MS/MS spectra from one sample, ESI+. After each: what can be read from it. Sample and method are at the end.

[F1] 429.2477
(55.0545, 16%) [C4H7+]
(67.0543, 11%) [C5H7+]
(69.0335, 5%) [C4H5O+]
(69.0699, 18%) [C5H9+]
(79.0541, 8%) [C6H7+]
(81.0699, 25%) [C6H9+]
(83.0491, 7%) [C5H7O+]
(83.0855, 22%) [C6H11+]
(93.0699, 18%) [C7H9+]
(95.0855, 12%) [C7H11+]
(97.0648, 11%) [C6H9O+]
(97.1012, 60%) [C7H13+]
(99.0441, 6%) [C5H7O2+]
(107.0855, 20%) [C8H11+]
(109.1012, 6%) [C8H13+]
(111.0803, 7%) [C7H11O+]
(111.1168, 7%) [C8H15+]
(121.1011, 41%) [C9H13+]
(123.0804, 5%) [C8H11O+]
(125.0960, 69%) [C8H13O+]
(135.0805, 8%) [C9H11O+]
(139.1117, 55%) [C9H15O+]
(143.1068, 6%) [C8H15O2+]
(149.0960, 9%) [C10H13O+]
(153.0911, 7%) [C9H13O2+]
(167.1064, 5%) [C10H15O2+]
(171.1017, 7%) [C9H15O3+]
(183.1018, 6%) [C10H15O3+]
(189.1121, 48%) [C9H17O4+]
(203.1276, 48%) [C10H19O4+]
(227.1275, 28%) [C12H19O4+]
(241.1429, 25%) [C13H21O4+ (C9H16O4 lost)]
(377.2691, 11%)
(395.2798, 7%)
(411.2376, 22%) [C22H35O7+ (H2O lost)]
(429.2489, 100%) [C22H37O8+ (precursor)]
ID: Ion formula C22H37O8+; adduct and structure open. Observed at 302 s.

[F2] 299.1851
(55.0545, 16%) [C4H7+]
(57.0337, 3%)
(67.0543, 3%)
(69.0699, 20%) [C5H9+]
(71.0492, 3%)
(79.0542, 3%)
(81.0698, 7%) [C6H9+]
(83.0491, 20%) [C5H7O+]
(83.0854, 6%) [C6H11+]
(93.0698, 9%) [C7H9+]
(95.0855, 9%) [C7H11+]
(97.0648, 11%) [C6H9O+]
(101.0597, 77%) [C5H9O2+ (C11H18O3 lost)]
(107.0855, 11%) [C8H11+ (C8H16O5 lost)]
(109.1011, 5%) [C8H13+ (C8H14O5 lost)]
(111.0440, 100%) [C6H7O2+ (C10H20O3 lost)]
(111.0802, 4%) [C7H11O+ (C9H16O4 lost)]
(111.1167, 4%)
(112.0473, 4%)
(129.0545, 61%) [C6H9O3+ (C10H18O2 lost)]
(135.1167, 39%) [C10H15+ (C6H12O5 lost)]
(147.0650, 31%) [C6H11O4+ (C10H16O lost)]
(153.1272, 42%) [C10H17O+ (C6H10O4 lost)]
(171.1378, 11%) [C10H19O2+ (C6H8O3 lost)]
(281.1748, 9%) [C16H25O4+ (H2O lost)]
ID: Ion formula C16H27O5+; adduct and structure open. Observed at 302 s.

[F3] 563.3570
(55.0545, 2%) [C4H7+]
(59.0494, 5%) [C3H7O+]
(81.0699, 2%) [C6H9+]
(83.0492, 2%) [C5H7O+]
(83.0855, 4%) [C6H11+]
(89.0597, 2%)
(95.0855, 2%) [C7H11+]
(97.1011, 3%) [C7H13+]
(99.0439, 2%) [C5H7O2+]
(101.0598, 2%) [C5H9O2+]
(107.0855, 3%) [C8H11+]
(109.0647, 2%) [C7H9O+]
(111.0440, 2%) [C6H7O2+]
(111.0805, 3%) [C7H11O+]
(125.0961, 8%) [C8H13O+]
(139.0751, 2%) [C8H11O2+]
(157.0861, 2%) [C8H13O3+]
(175.0966, 5%) [C8H15O4+]
(185.0809, 4%) [C9H13O4+]
(189.1123, 7%) [C9H17O4+]
(199.0963, 2%) [C10H15O4+]
(213.1120, 14%) [C11H17O4+]
(227.1276, 16%) [C12H19O4+]
(231.1213, 2%)
(245.1380, 4%) [C12H21O5+]
(359.1702, 4%) [C17H27O8+]
(363.2136, 2%)
(373.1855, 4%) [C18H29O8+ (C14H22 lost)]
(383.2062, 9%) [C20H31O7+ (C12H20O lost)]
(387.1990, 2%)
(401.2169, 10%) [C20H33O8+ (C12H18 lost)]
(447.2748, 4%) [C26H39O6+ (C6H12O2 lost)]
(505.3177, 3%)
(511.2536, 3%)
(529.2648, 3%)
(563.3585, 100%) [C32H51O8+ (precursor)]
ID: Precursor ion composition C32H51O8+; no structure assigned. Observed at 303 s.

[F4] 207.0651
(73.0648, 1%)
(84.9596, 7%)
(91.0542, 4%) [C7H7+ (C4H4O4 lost)]
(93.0698, 2%) [C7H9+ (C4H2O4 lost)]
(95.0490, 1%) [C6H7O+ (C5H4O3 lost)]
(102.9702, 2%)
(103.0544, 1%)
(105.0698, 1%) [C8H9+ (C3H2O4 lost)]
(119.0491, 13%) [C8H7O+ (C3H4O3 lost)]
(121.0648, 3%) [C8H9O+ (C3H2O3 lost)]
(123.0440, 2%) [C7H7O2+ (C4H4O2 lost)]
(123.0803, 2%) [C8H11O+ (C3O3 lost)]
(125.9862, 2%)
(133.0647, 2%) [C9H9O+ (C2H2O3 lost)]
(136.0518, 4%) [C8H8O2+•]
(137.0599, 1%) [C8H9O2+ (C3H2O2 lost)]
(143.9967, 4%)
(147.0440, 17%) [C9H7O2+ (C2H4O2 lost)]
(147.1166, 1%)
(149.0233, 2%) [C8H5O3+ (C3H6O lost)]
(149.0596, 3%) [C9H9O2+ (C2H2O2 lost)]
(149.0960, 4%)
(151.0752, 10%) [C9H11O2+ (C2O2 lost)]
(161.0597, 1%) [C10H9O2+ (CH2O2 lost)]
(163.0387, 1%) [C9H7O3+ (C2H4O lost)]
(164.0466, 16%) [C9H8O3+•]
(165.0519, 1%)
(167.0126, 2%)
(174.0309, 3%) [C10H6O3+•]
(177.0545, 3%) [C10H9O3+ (CH2O lost)]
(179.0701, 25%) [C10H11O3+ (CO lost)]
(180.0735, 2%)
(189.0547, 1%) [C11H9O3+ (H2O lost)]
(189.1273, 1%)
(192.0416, 9%) [C10H8O4+•]
(207.0650, 100%) [C11H11O4+ (precursor)]
ID: Ion formula C11H11O4+; adduct and structure open. Observed at 304 s.

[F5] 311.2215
(67.0544, 33%) [C5H7+]
(69.0700, 26%) [C5H9+]
(71.0492, 35%) [C4H7O+]
(71.0856, 33%) [C5H11+]
(81.0700, 50%) [C6H9+]
(85.0647, 36%) [C5H9O+]
(93.0699, 48%) [C7H9+]
(95.0855, 65%) [C7H11+]
(99.0440, 47%) [C5H7O2+]
(99.0804, 47%) [C6H11O+]
(105.0699, 31%) [C8H9+]
(107.0855, 61%) [C8H11+]
(109.0647, 26%) [C7H9O+]
(109.1011, 60%) [C8H13+]
(111.0804, 36%) [C7H11O+]
(119.0855, 35%) [C9H11+ (C9H20O4 lost)]
(121.1009, 38%) [C9H13+ (C9H18O4 lost)]
(123.0803, 59%) [C8H11O+ (C10H20O3 lost)]
(125.0961, 63%) [C8H13O+ (C10H18O3 lost)]
(127.0751, 31%) [C7H11O2+ (C11H20O2 lost)]
(127.1117, 54%) [C8H15O+ (C10H16O3 lost)]
(133.1012, 37%) [C10H13+ (C8H18O4 lost)]
(137.0595, 28%) [C8H9O2+ (C10H22O2 lost)]
(137.0960, 31%) [C9H13O+ (C9H18O3 lost)]
(147.1168, 32%) [C11H15+ (C7H16O4 lost)]
(149.0959, 37%) [C10H13O+ (C8H18O3 lost)]
(151.1116, 41%) [C10H15O+ (C8H16O3 lost)]
(155.1066, 68%) [C9H15O2+ (C9H16O2 lost)]
(165.1276, 26%) [C11H17O+ (C7H14O3 lost)]
(177.1273, 29%) [C12H17O+ (C6H14O3 lost)]
(183.1017, 32%) [C10H15O3+ (C8H16O lost)]
(193.1585, 28%) [C13H21O+ (C5H10O3 lost)]
(275.1646, 28%)
(275.2007, 83%) [C18H27O2+ (2 H2O lost)]
(293.1758, 26%)
(293.2110, 100%) [C18H29O3+ (H2O lost)]
ID: Ion formula C18H31O4+; adduct and structure open. Observed at 306 s.

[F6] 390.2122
(55.0545, 4%) [C4H7+]
(57.0702, 10%) [C4H9+]
(71.0856, 16%) [C5H11+]
(83.0492, 4%)
(95.0856, 4%)
(99.0441, 3%)
(101.0597, 6%) [C5H9O2+]
(107.0855, 4%)
(111.0440, 12%) [C6H7O2+]
(125.0961, 4%)
(129.0545, 10%) [C6H9O3+]
(143.0703, 4%)
(147.0652, 4%) [C6H11O4+]
(149.0233, 100%) [C8H5O3+]
(155.0702, 27%) [C8H11O3+]
(167.0337, 15%) [C8H7O4+]
(173.0808, 77%) [C8H13O4+]
(174.0844, 5%)
(183.1014, 5%) [C10H15O3+]
(227.1273, 5%) [C12H19O4+ (C6H13NO4 lost)]
(245.1376, 5%) [C12H21O5+ (C6H11NO3 lost)]
(373.1855, 92%) [C18H29O8+ (NH3 lost)]
(374.1887, 13%)
ID: Ion C18H32NO8+, likely [M+NH4]+ of C18H28O8; structure open. Observed at 307 s.

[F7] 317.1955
(55.0545, 11%) [C4H7+]
(57.0338, 3%)
(69.0699, 14%) [C5H9+]
(71.0492, 3%) [C4H7O+]
(81.0698, 7%) [C6H9+]
(83.0490, 15%) [C5H7O+]
(83.0855, 4%) [C6H11+]
(91.0542, 3%)
(93.0699, 8%) [C7H9+]
(95.0855, 8%) [C7H11+]
(97.0647, 11%) [C6H9O+]
(101.0597, 79%) [C5H9O2+]
(107.0855, 9%) [C8H11+]
(109.1012, 5%) [C8H13+]
(111.0440, 100%)
(111.0803, 5%)
(111.1166, 4%)
(129.0545, 85%) [C6H9O3+ (C10H20O3 lost)]
(135.1167, 42%) [C10H15+ (C6H14O6 lost)]
(147.0651, 58%) [C6H11O4+ (C10H18O2 lost)]
(153.1273, 68%) [C10H17O+ (C6H12O5 lost)]
(154.1307, 4%)
(171.1378, 55%)
(172.1411, 3%)
(281.1745, 23%) [C16H25O4+ (2 H2O lost)]
(299.1855, 12%) [C16H27O5+ (H2O lost)]
ID: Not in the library, but it fragments like 3-hydroxydecanoyl glutamic acid (CCCCCCCC(O)CC(=O)NC(CCC(=O)O)C(=O)O) offset by -0.9952 = +CH -N. Formula C16H28O6, [M+H]+. The formula is firmer than the structure. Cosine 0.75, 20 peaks. Observed at 307 s.

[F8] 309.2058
(59.0494, 23%) [C3H7O+]
(71.0492, 17%) [C4H7O+]
(71.0855, 21%) [C5H11+]
(81.0699, 30%) [C6H9+]
(85.0648, 18%) [C5H9O+]
(93.0699, 25%) [C7H9+]
(95.0856, 28%) [C7H11+]
(97.0647, 16%) [C6H9O+]
(99.0441, 40%) [C5H7O2+]
(99.0805, 28%) [C6H11O+]
(107.0492, 16%) [C7H7O+]
(107.0856, 31%) [C8H11+]
(109.0647, 23%) [C7H9O+]
(109.1011, 19%) [C8H13+]
(119.0855, 21%) [C9H11+ (C9H18O4 lost)]
(121.1012, 23%) [C9H13+ (C9H16O4 lost)]
(123.0805, 26%) [C8H11O+ (C10H18O3 lost)]
(125.0961, 24%) [C8H13O+ (C10H16O3 lost)]
(127.1119, 18%) [C8H15O+ (C10H14O3 lost)]
(133.1012, 18%) [C10H13+ (C8H16O4 lost)]
(135.0804, 19%) [C9H11O+ (C9H18O3 lost)]
(137.0594, 19%) [C8H9O2+ (C10H20O2 lost)]
(137.0959, 18%) [C9H13O+ (C9H16O3 lost)]
(145.1015, 15%) [C11H13+ (C7H16O4 lost)]
(149.0960, 17%) [C10H13O+ (C8H16O3 lost)]
(151.0755, 15%) [C9H11O2+ (C9H18O2 lost)]
(151.1117, 18%) [C10H15O+ (C8H14O3 lost)]
(153.0909, 20%) [C9H13O2+ (C9H16O2 lost)]
(163.1116, 20%) [C11H15O+ (C7H14O3 lost)]
(175.1112, 18%) [C12H15O+ (C6H14O3 lost)]
(193.1221, 22%) [C12H17O2+ (C6H12O2 lost)]
(205.1224, 33%) [C13H17O2+ (C5H12O2 lost)]
(223.1325, 23%) [C13H19O3+ (C5H10O lost)]
(273.1847, 32%) [C18H25O2+ (2 H2O lost)]
(291.1953, 67%) [C18H27O3+ (H2O lost)]
(309.2046, 100%) [C18H29O4+ (precursor)]
ID: Ion formula C18H29O4+; adduct and structure open. Observed at 309 s.

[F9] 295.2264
(67.0543, 11%) [C5H7+]
(69.0700, 28%) [C5H9+]
(71.0492, 17%) [C4H7O+]
(81.0699, 31%) [C6H9+]
(83.0855, 13%) [C6H11+]
(85.0648, 11%) [C5H9O+]
(93.0699, 27%) [C7H9+]
(95.0855, 43%) [C7H11+]
(99.0440, 20%) [C5H7O2+ (C13H24O lost)]
(99.0805, 19%) [C6H11O+ (C12H20O2 lost)]
(105.0698, 10%) [C8H9+ (C10H22O3 lost)]
(107.0855, 44%) [C8H11+ (C10H20O3 lost)]
(109.0647, 13%) [C7H9O+ (C11H22O2 lost)]
(109.1012, 25%) [C8H13+ (C10H18O3 lost)]
(119.0855, 14%) [C9H11+ (C9H20O3 lost)]
(121.1011, 63%) [C9H13+ (C9H18O3 lost)]
(123.0804, 25%) [C8H11O+ (C10H20O2 lost)]
(125.0597, 10%) [C7H9O2+ (C11H22O lost)]
(125.0960, 21%) [C8H13O+ (C10H18O2 lost)]
(127.1117, 16%) [C8H15O+ (C10H16O2 lost)]
(133.1012, 15%) [C10H13+ (C8H18O3 lost)]
(135.1167, 35%) [C10H15+ (C8H16O3 lost)]
(137.0960, 14%) [C9H13O+ (C9H18O2 lost)]
(137.1325, 16%) [C10H17+ (C8H14O3 lost)]
(139.1116, 11%) [C9H15O+ (C9H16O2 lost)]
(147.1167, 11%) [C11H15+ (C7H16O3 lost)]
(149.1324, 26%) [C11H17+ (C7H14O3 lost)]
(151.1116, 11%) [C10H15O+ (C8H16O2 lost)]
(177.1637, 100%) [C13H21+ (C5H10O3 lost)]
(201.1637, 10%) [C15H21+ (C3H10O3 lost)]
(209.1170, 34%) [C12H17O3+ (C6H14 lost)]
(211.0751, 19%)
(259.2052, 12%) [C18H27O+ (2 H2O lost)]
(277.1802, 14%)
(277.2159, 32%) [C18H29O2+ (H2O lost)]
(295.2267, 15%) [C18H31O3+ (precursor)]
ID: Ion C18H31O3+, likely [M+H]+ of C18H30O3; structure open. Observed at 310 s.

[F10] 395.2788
(69.0336, 13%) [C4H5O+]
(71.0492, 11%) [C4H7O+]
(81.0699, 8%) [C6H9+]
(85.0648, 14%) [C5H9O+]
(93.0698, 11%) [C7H9+]
(95.0855, 9%) [C7H11+]
(99.0441, 12%) [C5H7O2+]
(99.0804, 9%) [C6H11O+]
(107.0855, 17%) [C8H11+]
(109.0648, 7%) [C7H9O+]
(109.1012, 14%) [C8H13+]
(121.1011, 8%) [C9H13+]
(123.0804, 10%) [C8H11O+]
(125.0961, 100%) [C8H13O+]
(127.0754, 9%) [C7H11O2+]
(127.1117, 25%) [C8H15O+]
(133.1012, 10%) [C10H13+]
(147.1168, 8%) [C11H15+]
(149.0961, 9%) [C10H13O+]
(151.1116, 8%) [C10H15O+]
(155.1066, 18%) [C9H15O2+]
(163.1116, 7%) [C11H15O+]
(165.1272, 14%) [C11H17O+]
(173.1323, 8%) [C13H17+]
(177.0547, 15%) [C10H9O3+]
(183.1379, 9%) [C11H19O2+]
(189.1274, 12%) [C13H17O+]
(191.1432, 7%) [C13H19O+]
(193.1589, 10%) [C13H21O+]
(207.1376, 10%) [C13H19O2+ (C10H20O3 lost)]
(209.1537, 9%) [C13H21O2+ (C10H18O3 lost)]
(221.1536, 13%) [C14H21O2+ (C9H18O3 lost)]
(265.1792, 7%) [C16H25O3+ (C7H14O2 lost)]
(295.2267, 10%) [C18H31O3+ (C5H8O2 lost)]
(359.2577, 18%) [C23H35O3+ (2 H2O lost)]
(377.2697, 22%)
ID: Ion formula C23H39O5+; adduct and structure open. Observed at 311 s.

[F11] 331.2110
(55.0545, 6%) [C4H7+]
(69.0699, 3%)
(81.0698, 4%) [C6H9+]
(83.0855, 18%) [C6H11+]
(97.1012, 35%) [C7H13+]
(107.0855, 9%) [C8H11+]
(111.0804, 7%) [C7H11O+]
(125.0960, 56%) [C8H13O+]
(129.0908, 3%)
(135.0803, 4%)
(139.1117, 4%) [C9H15O+ (C8H16O5 lost)]
(143.1066, 12%) [C8H15O2+ (C9H16O4 lost)]
(149.0597, 5%) [C9H9O2+ (C8H22O4 lost)]
(153.0909, 6%) [C9H13O2+ (C8H18O4 lost)]
(157.0859, 3%)
(171.1013, 12%) [C9H15O3+ (C8H16O3 lost)]
(175.0964, 17%) [C8H15O4+ (C9H16O2 lost)]
(189.1120, 100%) [C9H17O4+ (C8H14O2 lost)]
(190.1155, 5%)
(313.2021, 6%)
ID: Ion C17H31O6+, likely [M+H]+ of C17H30O6; structure open. Observed at 314 s.
Candidates for C17H30O6 [M+H]+, with the chance of each: O=C(O)CCCCCCCOC(=O)CCCCCCCC(=O)O (in silico): 0.10; not listed: 0.90

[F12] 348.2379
(55.0545, 16%) [C4H7+]
(58.0654, 20%)
(67.0544, 12%) [C5H7+]
(69.0699, 19%) [C5H9+]
(81.0698, 18%) [C6H9+]
(83.0854, 43%) [C6H11+]
(85.0647, 11%) [C5H9O+]
(91.0542, 70%) [C7H7+]
(93.0699, 15%) [C7H9+]
(95.0855, 22%) [C7H11+]
(97.0647, 15%) [C6H9O+]
(97.1011, 29%) [C7H13+]
(99.0438, 12%) [C5H7O2+]
(107.0855, 21%) [C8H11+]
(109.0648, 12%) [C7H9O+]
(109.1012, 16%) [C8H13+]
(111.0804, 32%) [C7H11O+]
(113.0598, 12%) [C6H9O2+]
(119.0855, 91%) [C9H11+]
(121.1012, 14%) [C9H13+]
(123.0800, 12%) [C8H11O+]
(125.0961, 53%) [C8H13O+]
(133.1012, 15%) [C10H13+]
(135.0806, 11%) [C9H11O+]
(139.0752, 14%) [C8H11O2+]
(139.1116, 16%) [C9H15O+]
(143.0702, 21%) [C7H11O3+]
(143.1062, 13%) [C8H15O2+]
(157.0858, 15%) [C8H13O3+ (C9H21NO3 lost)]
(161.0806, 12%) [C7H13O4+ (C10H21NO2 lost)]
(175.0965, 100%) [C8H15O4+ (C9H19NO2 lost)]
(189.1121, 100%) [C9H17O4+ (C8H17NO2 lost)]
(228.2322, 13%) [C14H30NO+ (C3H4O5 lost)]
(256.2631, 39%)
(313.2019, 42%)
(331.1897, 12%)
ID: Ion formula C17H34NO6+; adduct and structure open. Observed at 316 s.

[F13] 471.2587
(55.0545, 5%) [C4H7+]
(59.0494, 8%) [C3H7O+]
(67.0542, 6%) [C5H7+]
(69.0699, 5%) [C5H9+]
(81.0699, 9%) [C6H9+]
(83.0855, 7%) [C6H11+]
(87.0440, 7%) [C4H7O2+]
(93.0698, 8%) [C7H9+]
(95.0854, 13%) [C7H11+]
(97.0648, 4%) [C6H9O+]
(97.1011, 14%) [C7H13+]
(99.0441, 6%) [C5H7O2+]
(101.0599, 4%)
(107.0854, 12%) [C8H11+]
(109.0645, 4%)
(109.1012, 8%) [C8H13+]
(119.0855, 5%) [C9H11+]
(121.1011, 7%) [C9H13+]
(125.0960, 27%) [C8H13O+]
(133.1010, 5%) [C10H13+]
(135.0802, 5%) [C9H11O+]
(135.1167, 15%) [C10H15+]
(137.1323, 6%) [C10H17+]
(143.1065, 4%) [C8H15O2+]
(145.1010, 9%) [C11H13+]
(163.1116, 27%) [C11H15O+]
(181.1221, 8%) [C11H17O2+]
(189.1120, 19%) [C9H17O4+]
(227.1275, 100%) [C12H19O4+]
(228.1309, 7%)
(245.1380, 27%) [C12H21O5+]
(283.1537, 8%) [C15H23O5+ (C9H16O4 lost)]
(435.2701, 4%)
(453.2478, 27%) [C24H37O8+ (H2O lost)]
(453.3318, 4%)
(454.2506, 5%)
ID: Best ion formula, uncertain: C24H39O9+. Observed at 316 s.

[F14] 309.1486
(91.0541, 6%) [C7H7+]
(93.0699, 6%) [C7H9+]
(105.0698, 12%) [C8H9+]
(107.0490, 42%) [C7H7O+]
(117.0697, 6%) [C9H9+ (C11H12O3 lost)]
(119.0490, 5%) [C8H7O+ (C12H14O2 lost)]
(121.0647, 6%) [C8H9O+ (C12H12O2 lost)]
(129.0697, 5%) [C10H9+ (C10H12O3 lost)]
(131.0491, 12%) [C9H7O+ (C11H14O2 lost)]
(131.0854, 8%) [C10H11+ (C10H10O3 lost)]
(133.0647, 48%) [C9H9O+ (C11H12O2 lost)]
(137.0596, 57%) [C8H9O2+ (C12H12O lost)]
(147.0439, 16%) [C9H7O2+ (C11H14O lost)]
(147.0803, 18%) [C10H11O+ (C10H10O2 lost)]
(149.0595, 9%) [C9H9O2+ (C11H12O lost)]
(157.0647, 11%) [C11H9O+ (C9H12O2 lost)]
(157.1010, 6%) [C12H13+ (C8H8O3 lost)]
(161.0595, 37%) [C10H9O2+ (C10H12O lost)]
(162.0673, 56%) [C10H10O2+•]
(163.0752, 14%) [C10H11O2+ (C10H10O lost)]
(171.0802, 8%) [C12H11O+ (C8H10O2 lost)]
(175.0752, 9%) [C11H11O2+ (C9H10O lost)]
(185.0959, 20%) [C13H13O+ (C7H8O2 lost)]
(187.0752, 5%) [C12H11O2+ (C8H10O lost)]
(201.0909, 8%) [C13H13O2+ (C7H8O lost)]
(207.0803, 8%) [C15H11O+ (C5H10O2 lost)]
(213.0909, 6%) [C14H13O2+ (C6H8O lost)]
(215.1065, 6%) [C14H15O2+ (C6H6O lost)]
(229.0857, 18%) [C14H13O3+ (C6H8 lost)]
(235.0751, 42%) [C16H11O2+ (C4H10O lost)]
(249.1270, 13%) [C18H17O+ (C2H4O2 lost)]
(255.1013, 18%) [C16H15O3+ (C4H6 lost)]
(267.1013, 22%) [C17H15O3+ (C3H6 lost)]
(277.1219, 21%) [C19H17O2+ (CH4O lost)]
(291.1954, 8%)
(309.1470, 100%) [C20H21O3+ (precursor)]
ID: Ion formula C20H21O3+; adduct and structure open. Observed at 317 s.

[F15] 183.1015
(67.0543, 7%) [C5H7+ (C5H8O3 lost)]
(71.0492, 13%) [C4H7O+ (C6H8O2 lost)]
(72.9372, 8%)
(81.0698, 18%) [C6H9+ (C4H6O3 lost)]
(85.0647, 6%) [C5H9O+ (C5H6O2 lost)]
(93.0699, 29%) [C7H9+ (C3H6O3 lost)]
(95.0491, 57%) [C6H7O+ (C4H8O2 lost)]
(95.0855, 35%) [C7H11+ (C3H4O3 lost)]
(97.0648, 26%) [C6H9O+ (C4H6O2 lost)]
(99.0441, 40%) [C5H7O2+ (C5H8O lost)]
(109.0646, 7%) [C7H9O+ (C3H6O2 lost)]
(109.1011, 16%) [C8H13+ (C2H2O3 lost)]
(113.0595, 7%) [C6H9O2+ (C4H6O lost)]
(113.9636, 54%)
(118.9675, 8%)
(119.0854, 18%) [C9H11+ (CH2O2 + H2O lost)]
(123.0440, 100%) [C7H7O2+ (C3H8O lost)]
(123.0804, 58%) [C8H11O+ (C2H4O2 lost)]
(123.1167, 6%)
(125.0597, 70%) [C7H9O2+ (C3H6O lost)]
(127.0751, 7%) [C7H11O2+ (C3H4O lost)]
(131.9742, 32%)
(137.0961, 50%) [C9H13O+ (CH2O2 lost)]
(140.0468, 19%) [C7H8O3+•]
(141.0909, 9%) [C8H13O2+ (C2H2O lost)]
(141.9586, 12%)
(141.9836, 8%)
(142.0500, 7%)
(143.0339, 11%)
(147.0804, 22%) [C10H11O+ (2 H2O lost)]
(154.9901, 15%)
(155.0702, 42%) [C8H11O3+ (C2H4 lost)]
(155.1063, 19%) [C9H15O2+ (CO lost)]
(159.9691, 21%)
(165.0909, 85%) [C10H13O2+ (H2O lost)]
(183.1018, 46%) [C10H15O3+ (precursor)]
ID: Ion formula C10H15O3+; adduct and structure open. Observed at 319 s.

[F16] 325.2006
(67.0544, 28%) [C5H7+]
(69.0700, 30%) [C5H9+]
(71.0491, 30%) [C4H7O+]
(71.0856, 51%) [C5H11+]
(81.0700, 60%) [C6H9+]
(83.0855, 32%) [C6H11+]
(93.0698, 39%) [C7H9+]
(95.0493, 32%) [C6H7O+]
(95.0855, 69%) [C7H11+]
(97.0649, 37%) [C6H9O+]
(99.0441, 41%) [C5H7O2+]
(99.0805, 69%) [C6H11O+]
(107.0856, 64%) [C8H11+]
(109.0649, 34%) [C7H9O+]
(109.1012, 51%) [C8H13+]
(111.0804, 32%) [C7H11O+]
(119.0854, 32%) [C9H11+]
(121.1012, 43%) [C9H13+]
(123.0804, 63%) [C8H11O+]
(125.0962, 46%) [C8H13O+]
(133.1012, 29%) [C10H13+ (C8H16O5 lost)]
(135.0804, 40%) [C9H11O+ (C9H18O4 lost)]
(137.0961, 57%) [C9H13O+ (C9H16O4 lost)]
(141.0910, 25%) [C8H13O2+ (C10H16O3 lost)]
(151.0754, 46%) [C9H11O2+ (C9H18O3 lost)]
(153.0909, 34%) [C9H13O2+ (C9H16O3 lost)]
(155.1068, 31%) [C9H15O2+ (C9H14O3 lost)]
(163.1119, 33%) [C11H15O+ (C7H14O4 lost)]
(165.0909, 38%) [C10H13O2+ (C8H16O3 lost)]
(167.1068, 28%) [C10H15O2+ (C8H14O3 lost)]
(191.1070, 47%) [C12H15O2+ (C6H14O3 lost)]
(209.1173, 49%) [C12H17O3+ (C6H12O2 lost)]
(261.1858, 27%)
(289.1797, 100%) [C18H25O3+ (2 H2O lost)]
(307.1936, 72%)
(325.2028, 41%) [C18H29O5+ (precursor)]
ID: Ion formula C18H29O5+; adduct and structure open. Observed at 319 s.

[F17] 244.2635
(55.0546, 2%) [C4H7+ (C11H27NO lost)]
(56.9651, 1%)
(57.0338, 1%) [C3H5O+ (C12H29N lost)]
(57.0702, 11%) [C4H9+ (C11H25NO lost)]
(59.0494, 1%) [C3H7O+ (C12H27N lost)]
(62.0603, 20%) [C2H8NO+ (C13H26 lost)]
(67.0543, 1%) [C5H7+ (C10H27NO lost)]
(69.0700, 1%) [C5H9+ (C10H25NO lost)]
(71.0492, 1%)
(71.0856, 11%) [C5H11+ (C10H23NO lost)]
(81.0699, 2%) [C6H9+ (C9H25NO lost)]
(83.0856, 3%) [C6H11+ (C9H23NO lost)]
(85.1011, 5%) [C6H13+ (C9H21NO lost)]
(90.0549, 1%)
(93.0699, 1%)
(95.0857, 1%) [C7H11+ (C8H23NO lost)]
(97.0649, 1%)
(97.1012, 6%) [C7H13+ (C8H21NO lost)]
(107.0854, 2%)
(109.1011, 1%) [C8H13+ (C7H21NO lost)]
(111.0805, 1%)
(121.1012, 1%)
(125.0960, 8%)
(135.0802, 1%)
(153.0910, 1%)
(163.1475, 1%)
(171.1015, 1%)
(180.1748, 1%)
(185.1333, 1%)
(189.1121, 7%)
(203.1060, 1%)
(226.1801, 8%)
(227.1275, 1%)
(227.1816, 1%)
(244.2634, 100%) [C15H34NO+ (precursor)]
ID: Ion C15H34NO+, likely [M+H]+ of C15H33NO; structure open. Observed at 320 s.
Candidates for C15H33NO [M+H]+, with the chance of each: 2-(tridecan-2-ylamino)ethanol, CCCCCCCCCCCC(C)NCCO: 0.23; not listed: 0.77

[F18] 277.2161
(67.0543, 11%) [C5H7+]
(69.0335, 13%) [C4H5O+]
(69.0699, 43%) [C5H9+]
(73.0284, 17%) [C3H5O2+]
(81.0699, 39%) [C6H9+ (C12H20O2 lost)]
(83.0854, 12%) [C6H11+ (C12H18O2 lost)]
(85.0648, 18%) [C5H9O+ (C13H20O lost)]
(93.0699, 32%) [C7H9+ (C11H20O2 lost)]
(95.0855, 57%) [C7H11+ (C11H18O2 lost)]
(99.0440, 20%) [C5H7O2+ (C13H22 lost)]
(99.0805, 13%) [C6H11O+ (C12H18O lost)]
(105.0697, 12%) [C8H9+ (C10H20O2 lost)]
(107.0855, 58%) [C8H11+ (C10H18O2 lost)]
(109.0650, 16%) [C7H9O+ (C11H20O lost)]
(109.1012, 31%) [C8H13+ (C10H16O2 lost)]
(119.0854, 21%) [C9H11+ (C9H18O2 lost)]
(121.1011, 75%) [C9H13+ (C9H16O2 lost)]
(123.0804, 38%) [C8H11O+ (C10H18O lost)]
(125.0960, 81%) [C8H13O+ (C10H16O lost)]
(133.1011, 22%) [C10H13+ (C8H16O2 lost)]
(135.0806, 13%) [C9H11O+ (C9H18O lost)]
(135.1167, 37%) [C10H15+ (C8H14O2 lost)]
(137.1324, 17%) [C10H17+ (C8H12O2 lost)]
(139.1118, 14%) [C9H15O+ (C9H14O lost)]
(145.1010, 12%) [C11H13+ (C7H16O2 lost)]
(147.1170, 15%) [C11H15+ (C7H14O2 lost)]
(149.0961, 11%) [C10H13O+ (C8H16O lost)]
(149.1323, 49%) [C11H17+ (C7H12O2 lost)]
(159.1166, 11%) [C12H15+ (C6H14O2 lost)]
(161.1324, 14%) [C12H17+ (C6H12O2 lost)]
(177.1636, 100%) [C13H21+ (C5H8O2 lost)]
(201.1635, 18%) [C15H21+ (C3H8O2 lost)]
(259.1320, 11%)
(259.1717, 11%)
(259.2050, 18%) [C18H27O+ (H2O lost)]
(277.2165, 53%) [C18H29O2+ (precursor)]
ID: Ion formula C18H29O2+; adduct and structure open. Observed at 322 s.

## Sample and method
Source given for the study: built environment
MS platform: Q Exactive
Material: plastic surface swab
Method: C18 positive ESI Q Exactive Plus
Setting: research building
Extract: 50% ethanol
Surface location: elevator_callButton
Title: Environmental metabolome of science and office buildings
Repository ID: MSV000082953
